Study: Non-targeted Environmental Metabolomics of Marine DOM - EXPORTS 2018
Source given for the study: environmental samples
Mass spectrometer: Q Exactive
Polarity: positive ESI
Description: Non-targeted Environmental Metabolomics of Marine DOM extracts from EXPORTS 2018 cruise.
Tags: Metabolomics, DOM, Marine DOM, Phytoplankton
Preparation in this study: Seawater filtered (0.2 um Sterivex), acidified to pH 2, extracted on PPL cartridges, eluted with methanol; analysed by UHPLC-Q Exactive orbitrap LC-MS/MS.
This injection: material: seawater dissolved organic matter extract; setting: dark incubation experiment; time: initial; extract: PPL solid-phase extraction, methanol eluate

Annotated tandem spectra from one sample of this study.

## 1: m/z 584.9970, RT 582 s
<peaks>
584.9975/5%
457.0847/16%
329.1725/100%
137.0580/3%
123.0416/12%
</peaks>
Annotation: Unknown.

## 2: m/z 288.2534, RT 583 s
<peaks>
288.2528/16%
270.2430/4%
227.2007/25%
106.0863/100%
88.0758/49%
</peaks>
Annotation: [M+H]+ of C16H33NO3: Lauryl diethanolamide, CCCCCCCCCCCC(=O)N(CCO)CCO, or an isomer much like it. Class: Fatty Acyls.
Peak assignments: 88.0758 = C4H10NO+; 106.0863 = C4H12NO2+ (loss of C12H22O); 227.2007 = C14H27O2+ (loss of C2H7NO); 288.2528 = C16H34NO3+ precursor
Structure candidates for C16H33NO3 [M+H]+, most likely first: Lauryl diethanolamide, CCCCCCCCCCCC(=O)N(CCO)CCO: 16%; none of these: 84%

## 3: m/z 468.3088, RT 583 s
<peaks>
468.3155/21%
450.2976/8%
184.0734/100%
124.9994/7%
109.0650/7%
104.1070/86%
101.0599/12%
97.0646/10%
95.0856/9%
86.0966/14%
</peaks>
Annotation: Lipid: LPC 14:0 (C22H46NO7P, [M+H]+).
Peak assignments: 86.0966 = C5H12N+; 95.0856 = C7H11+; 97.0646 = C6H9O+; 101.0599 = C5H9O2+; 104.1070 = C5H14NO+; 109.0650 = C7H9O+; 124.9994 = C2H6O4P+; 184.0734 = C5H15NO4P+; 450.2976 = C22H45NO6P+ (loss of H2O)

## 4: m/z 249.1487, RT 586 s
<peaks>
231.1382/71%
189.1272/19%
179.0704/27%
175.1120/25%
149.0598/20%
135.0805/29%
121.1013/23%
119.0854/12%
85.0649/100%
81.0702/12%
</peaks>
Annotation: No confident match or formula.

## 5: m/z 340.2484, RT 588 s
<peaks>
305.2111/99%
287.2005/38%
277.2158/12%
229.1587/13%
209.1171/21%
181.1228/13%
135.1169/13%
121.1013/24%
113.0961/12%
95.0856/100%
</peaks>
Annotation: Composition C19H34NO4+; not identified further.
Peak assignments: 95.0856 = C7H11+; 113.0961 = C7H13O+; 121.1013 = C9H13+; 135.1169 = C10H15+; 181.1228 = C11H17O2+ (loss of C8H17NO2); 209.1171 = C12H17O3+ (loss of C7H17NO); 229.1587 = C16H21O+ (loss of C3H13NO3); 277.2158 = C18H29O2+ (loss of CH5NO2); 287.2005 = C19H27O2+ (loss of 2 H2O + NH3); 305.2111 = C19H29O3+ (loss of H2O + NH3)
